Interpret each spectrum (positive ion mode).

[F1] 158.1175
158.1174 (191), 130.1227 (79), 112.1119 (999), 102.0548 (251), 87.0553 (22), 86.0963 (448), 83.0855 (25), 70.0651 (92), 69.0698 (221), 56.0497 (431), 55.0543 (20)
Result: Likely formula C8H15NO2 ([M+H]+, ion C8H16NO2+). It comes off at 8.3 min.
Peak formulas, by exact mass: m/z 56.0497 C3H6N+ loss of C5H10O2; m/z 69.0698 C5H9+ loss of C3H7NO2; m/z 70.0651 C4H8N+ loss of C4H8O2; m/z 86.0963 C5H12N+ loss of C3H4O2; m/z 102.0548 C4H8NO2+ loss of C4H8; m/z 112.1119 C7H14N+ loss of CH2O2; m/z 130.1227 C7H16NO+ loss of CO; m/z 158.1174 C8H16NO2+ precursor
Ranked candidates for C8H15NO2 [M+H]+: 2-(ethenylamino)-4-methylpentanoic acid, C=CNC(CC(C)C)C(=O)O 0.13; 2-methyl-4-(2-methylpropyl)-1,3-oxazolidin-5-one, CC(C)CC1NC(C)OC1=O 0.04; none of these 0.83

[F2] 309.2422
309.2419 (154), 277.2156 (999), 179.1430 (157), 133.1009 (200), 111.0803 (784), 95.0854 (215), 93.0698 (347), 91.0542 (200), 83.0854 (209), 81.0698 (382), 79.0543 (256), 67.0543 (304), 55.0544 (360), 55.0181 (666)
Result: Ion formula C19H33O3+; adduct and structure open. It comes off at 8.2 min.
Peak formulas, by exact mass: m/z 55.0181 C3H3O+; m/z 55.0544 C4H7+; m/z 67.0543 C5H7+; m/z 79.0543 C6H7+; m/z 81.0698 C6H9+; m/z 83.0854 C6H11+; m/z 91.0542 C7H7+; m/z 93.0698 C7H9+; m/z 95.0854 C7H11+; m/z 111.0803 C7H11O+ loss of C12H22O2; m/z 133.1009 C10H13+ loss of C9H20O3; m/z 179.1430 C12H19O+ loss of C7H14O2; m/z 277.2156 C18H29O2+ loss of CH4O; m/z 309.2419 C19H33O3+ precursor

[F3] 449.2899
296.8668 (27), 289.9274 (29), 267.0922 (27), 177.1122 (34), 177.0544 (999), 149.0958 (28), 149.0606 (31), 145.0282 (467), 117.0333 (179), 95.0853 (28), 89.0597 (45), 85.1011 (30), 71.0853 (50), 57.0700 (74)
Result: Likely formula C26H40O6 ([M+H]+, ion C26H41O6+). Class: Cinnamic acids and derivatives. It comes off at 8.3 min.
Peak formulas, by exact mass: m/z 57.0700 C4H9+; m/z 71.0853 C5H11+; m/z 117.0333 C8H5O+; m/z 145.0282 C9H5O2+; m/z 177.0544 C10H9O3+
Ranked candidates for C26H40O6 [M+H]+: 16-feruloyloxypalmitic acid, COc1cc(C=CC(=O)OCCCCCCCCCCCCCCCC(=O)O)ccc1O 0.48; COC(=O)CCCCCCCCCCCCCCOC(=O)C=Cc1ccc(O)c(OC)c1 (in silico) 0.03; none of these 0.49

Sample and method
Organism: Mus musculus
MS platform: Q Exactive
Study: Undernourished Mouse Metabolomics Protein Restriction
